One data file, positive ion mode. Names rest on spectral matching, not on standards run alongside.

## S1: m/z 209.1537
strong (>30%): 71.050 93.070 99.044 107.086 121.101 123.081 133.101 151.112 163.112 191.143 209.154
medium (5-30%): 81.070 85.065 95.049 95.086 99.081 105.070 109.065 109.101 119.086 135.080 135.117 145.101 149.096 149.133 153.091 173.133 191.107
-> Ion C13H21O2+, likely [M+H]+ of C13H20O2; structure open. Elutes at 144 s.
Structure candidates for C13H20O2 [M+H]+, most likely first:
  CC(=O)C=CC12OC1(C)CCCC2(C)C, p=15%
  3,5,5-trimethyl-4-(3-oxobutyl)cyclohex-2-en-1-one, CC(=O)CCC1C(C)=CC(=O)CC1(C)C, p=9%
  not listed, p=76%
Peaks:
  m/z 209.154 C13H21O2+ (precursor)
  m/z 191.143 C13H19O+
  m/z 173.133 C13H17+
  m/z 163.112 C11H15O+
  m/z 153.091 C9H13O2+
  m/z 151.112 C10H15O+
  m/z 149.133 C11H17+
  m/z 149.096 C10H13O+
  m/z 145.101 C11H13+
  m/z 135.117 C10H15+
  m/z 135.080 C9H11O+
  m/z 133.101 C10H13+
  m/z 123.081 C8H11O+
  m/z 121.101 C9H13+
  m/z 119.086 C9H11+
  m/z 109.101 C8H13+
  m/z 109.065 C7H9O+
  m/z 107.086 C8H11+
  m/z 105.070 C8H9+
  m/z 99.081 C6H11O+
  m/z 99.044 C5H7O2+
  m/z 95.086 C7H11+
  m/z 95.049 C6H7O+
  m/z 93.070 C7H9+
  m/z 85.065 C5H9O+
  m/z 81.070 C6H9+
  m/z 71.050 C4H7O+

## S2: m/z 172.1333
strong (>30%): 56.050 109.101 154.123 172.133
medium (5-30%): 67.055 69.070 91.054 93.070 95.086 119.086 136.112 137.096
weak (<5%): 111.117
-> Composition C9H18NO2+; not identified further. Elutes at 145 s.
Peaks:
  m/z 172.133 C9H18NO2+ (precursor)
  m/z 154.123 C9H16NO+
  m/z 137.096 C9H13O+
  m/z 136.112 C9H14N+
  m/z 119.086 C9H11+
  m/z 111.117 C8H15+
  m/z 109.101 C8H13+
  m/z 95.086 C7H11+
  m/z 93.070 C7H9+
  m/z 91.054 C7H7+
  m/z 69.070 C5H9+
  m/z 67.055 C5H7+
  m/z 56.050 C3H6N+

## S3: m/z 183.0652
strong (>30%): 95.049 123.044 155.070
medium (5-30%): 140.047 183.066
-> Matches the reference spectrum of Syringaldehyde. Formula C9H10O4, ion [M+H]+, structure COc1cc(C=O)cc(OC)c1O. Elutes at 146 s.
Peaks:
  m/z 183.066 C9H11O4+ (precursor)
  m/z 155.070 C8H11O3+
  m/z 140.047 C7H8O3+•
  m/z 123.044 C7H7O2+
  m/z 95.049 C6H7O+

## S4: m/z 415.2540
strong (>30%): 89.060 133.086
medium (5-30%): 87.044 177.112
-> Composition C18H39O10+; not identified further. Likely class: Organooxygen compounds. Elutes at 146 s.
Peaks:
  m/z 177.112 C8H17O4+
  m/z 133.086 C6H13O3+
  m/z 89.060 C4H9O2+
  m/z 87.044 C4H7O2+

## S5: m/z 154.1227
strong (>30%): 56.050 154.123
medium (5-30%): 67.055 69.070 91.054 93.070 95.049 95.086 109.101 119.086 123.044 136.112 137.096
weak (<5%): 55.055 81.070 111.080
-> Composition C9H16NO+; not identified further. Elutes at 147 s.
Peaks:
  m/z 154.123 C9H16NO+ (precursor)
  m/z 137.096 C9H13O+
  m/z 136.112 C9H14N+
  m/z 119.086 C9H11+
  m/z 111.080 C7H11O+
  m/z 109.101 C8H13+
  m/z 95.086 C7H11+
  m/z 95.049 C6H7O+
  m/z 93.070 C7H9+
  m/z 91.054 C7H7+
  m/z 81.070 C6H9+
  m/z 69.070 C5H9+
  m/z 67.055 C5H7+
  m/z 56.050 C3H6N+
  m/z 55.055 C4H7+

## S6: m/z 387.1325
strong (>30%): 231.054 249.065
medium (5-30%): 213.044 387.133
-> No annotation. Elutes at 149 s.

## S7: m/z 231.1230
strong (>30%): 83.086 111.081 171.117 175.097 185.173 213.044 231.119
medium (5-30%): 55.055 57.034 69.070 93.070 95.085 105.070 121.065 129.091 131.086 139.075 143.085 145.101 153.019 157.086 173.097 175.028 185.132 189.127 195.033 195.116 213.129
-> Composition C11H19O5+; not identified further. Elutes at 150 s.
Structure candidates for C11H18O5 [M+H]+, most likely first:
  8-(oxiran-2-ylmethoxy)-8-oxooctanoic acid, O=C(O)CCCCCCC(=O)OCC1CO1, p=26%
  not listed, p=74%
Peaks:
  m/z 175.097 C8H15O4+
  m/z 157.086 C8H13O3+
  m/z 139.075 C8H11O2+
  m/z 131.086 C10H11+
  m/z 129.091 C7H13O2+
  m/z 121.065 C8H9O+
  m/z 111.081 C7H11O+
  m/z 105.070 C8H9+
  m/z 95.085 C7H11+
  m/z 93.070 C7H9+
  m/z 83.086 C6H11+
  m/z 69.070 C5H9+
  m/z 57.034 C3H5O+
  m/z 55.055 C4H7+

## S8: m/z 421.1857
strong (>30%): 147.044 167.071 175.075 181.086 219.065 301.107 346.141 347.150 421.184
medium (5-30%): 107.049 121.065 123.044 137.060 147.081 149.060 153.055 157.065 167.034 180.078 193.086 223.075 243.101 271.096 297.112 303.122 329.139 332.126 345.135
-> Ion C22H29O8+, likely [M+H]+ of C22H28O8; structure open. Elutes at 151 s.
Peaks:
  m/z 421.184 C22H29O8+ (precursor)
  m/z 347.150 C19H23O6+
  m/z 346.141 C19H22O6+•
  m/z 345.135 C19H21O6+
  m/z 332.126 C18H20O6+•
  m/z 329.139 C19H21O5+
  m/z 301.107 C17H17O5+
  m/z 271.096 C16H15O4+
  m/z 243.101 C15H15O3+
  m/z 223.075 C15H11O2+
  m/z 219.065 C12H11O4+
  m/z 193.086 C11H13O3+
  m/z 181.086 C10H13O3+
  m/z 180.078 C10H12O3+•
  m/z 175.075 C11H11O2+
  m/z 167.071 C9H11O3+
  m/z 167.034 C8H7O4+
  m/z 157.065 C11H9O+
  m/z 153.055 C8H9O3+
  m/z 149.060 C9H9O2+
  m/z 147.081 C10H11O+
  m/z 147.044 C9H7O2+
  m/z 137.060 C8H9O2+
  m/z 123.044 C7H7O2+
  m/z 121.065 C8H9O+
  m/z 107.049 C7H7O+

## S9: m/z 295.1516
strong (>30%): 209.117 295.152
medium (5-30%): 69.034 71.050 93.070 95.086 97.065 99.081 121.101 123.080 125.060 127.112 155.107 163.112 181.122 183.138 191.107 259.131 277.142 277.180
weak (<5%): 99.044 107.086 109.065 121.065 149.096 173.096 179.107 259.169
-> Composition C14H24NaO5+; not identified further. This ion alone may not settle the call. Elutes at 152 s.
Peaks:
  m/z 295.152 C14H24NaO5+ (precursor)
  m/z 277.142 C14H22NaO4+
  m/z 209.117 C12H17O3+
  m/z 191.107 C12H15O2+
  m/z 183.138 C11H19O2+
  m/z 181.122 C11H17O2+
  m/z 179.107 C11H15O2+
  m/z 173.096 C12H13O+
  m/z 163.112 C11H15O+
  m/z 155.107 C9H15O2+
  m/z 149.096 C10H13O+
  m/z 127.112 C8H15O+
  m/z 125.060 C7H9O2+
  m/z 123.080 C8H11O+
  m/z 121.101 C9H13+
  m/z 121.065 C8H9O+
  m/z 109.065 C7H9O+
  m/z 107.086 C8H11+
  m/z 99.081 C6H11O+
  m/z 99.044 C5H7O2+
  m/z 97.065 C6H9O+
  m/z 95.086 C7H11+
  m/z 93.070 C7H9+
  m/z 71.050 C4H7O+
  m/z 69.034 C4H5O+

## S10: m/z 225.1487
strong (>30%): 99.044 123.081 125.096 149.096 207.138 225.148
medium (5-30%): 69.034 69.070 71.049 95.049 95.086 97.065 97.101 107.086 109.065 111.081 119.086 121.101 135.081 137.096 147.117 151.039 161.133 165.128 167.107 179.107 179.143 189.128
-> Ion C13H21O3+, likely [M+H]+ of C13H20O3; structure open. Elutes at 153 s.
Peaks:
  m/z 225.148 C13H21O3+ (precursor)
  m/z 207.138 C13H19O2+
  m/z 189.128 C13H17O+
  m/z 179.143 C12H19O+
  m/z 179.107 C11H15O2+
  m/z 167.107 C10H15O2+
  m/z 165.128 C11H17O+
  m/z 161.133 C12H17+
  m/z 149.096 C10H13O+
  m/z 147.117 C11H15+
  m/z 137.096 C9H13O+
  m/z 135.081 C9H11O+
  m/z 125.096 C8H13O+
  m/z 123.081 C8H11O+
  m/z 121.101 C9H13+
  m/z 119.086 C9H11+
  m/z 111.081 C7H11O+
  m/z 109.065 C7H9O+
  m/z 107.086 C8H11+
  m/z 99.044 C5H7O2+
  m/z 97.101 C7H13+
  m/z 97.065 C6H9O+
  m/z 95.086 C7H11+
  m/z 95.049 C6H7O+
  m/z 71.049 C4H7O+
  m/z 69.070 C5H9+
  m/z 69.034 C4H5O+

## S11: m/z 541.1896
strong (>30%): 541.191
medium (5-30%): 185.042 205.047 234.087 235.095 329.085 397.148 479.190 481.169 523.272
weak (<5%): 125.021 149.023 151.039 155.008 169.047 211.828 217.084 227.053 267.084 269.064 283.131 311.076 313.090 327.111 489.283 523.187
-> Ion C23H34NaO13+, likely [M+Na]+ of C23H34O13; structure open. Likely class: Saccharolipids. Elutes at 154 s.
Structure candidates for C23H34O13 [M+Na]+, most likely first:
  COc1cc(CCCO)cc(OC)c1OC1OC(COC(=O)CC(C)(O)CC(=O)O)C(O)C(O)C1O (in silico), p=7%
  CCC(O)c1cc(OC)c(OC2OC(COC(=O)CC(C)(O)CC(=O)O)C(O)C(O)C2O)c(OC)c1 (in silico), p=3%
  not listed, p=90%
Peaks:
  m/z 541.191 C23H34NaO13+ (precursor)
  m/z 481.169 C21H30NaO11+
  m/z 479.190 C22H32NaO10+
  m/z 397.148 C17H26NaO9+
  m/z 329.085 C12H18NaO9+
  m/z 313.090 C12H18NaO8+
  m/z 311.076 C14H15O8+
  m/z 283.131 C16H20NaO3+
  m/z 269.064 C10H14NaO7+
  m/z 267.084 C11H16NaO6+
  m/z 235.095 C11H16NaO4+
  m/z 234.087 C11H15NaO4+•
  m/z 227.053 C8H12NaO6+
  m/z 217.084 C11H14NaO3+
  m/z 205.047 C9H10NaO4+
  m/z 185.042 C6H10NaO5+
  m/z 169.047 C6H10NaO4+
  m/z 151.039 C8H7O3+
  m/z 149.023 C8H5O3+
  m/z 125.021 C4H6NaO3+

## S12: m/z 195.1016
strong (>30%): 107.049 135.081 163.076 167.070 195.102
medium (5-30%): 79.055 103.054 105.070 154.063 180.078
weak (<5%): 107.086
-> Composition C11H15O3+; not identified further. Elutes at 154 s.
Structure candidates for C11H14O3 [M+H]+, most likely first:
  2,6-Dimethoxy-4-(1-propenyl)phenol, CC=Cc1cc(OC)c(O)c(OC)c1, p=16%
  not listed, p=84%
Peaks:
  m/z 195.102 C11H15O3+ (precursor)
  m/z 180.078 C10H12O3+•
  m/z 167.070 C9H11O3+
  m/z 163.076 C10H11O2+
  m/z 135.081 C9H11O+
  m/z 107.086 C8H11+
  m/z 107.049 C7H7O+
  m/z 105.070 C8H9+
  m/z 103.054 C8H7+
  m/z 79.055 C6H7+

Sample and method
Sample origin: Homo sapiens
MS platform: Q Exactive
Study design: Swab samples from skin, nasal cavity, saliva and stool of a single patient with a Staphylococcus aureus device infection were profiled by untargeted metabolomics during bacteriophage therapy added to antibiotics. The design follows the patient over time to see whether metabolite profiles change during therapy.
Extract: ethanol-water (1:1)
Clinical group: Staphylococcus aureus device infection
Treatment: bacteriophage therapy with antibiotics
Time: day 20
Material: skin swab
Method: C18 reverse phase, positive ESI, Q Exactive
Title: Bacteriophage
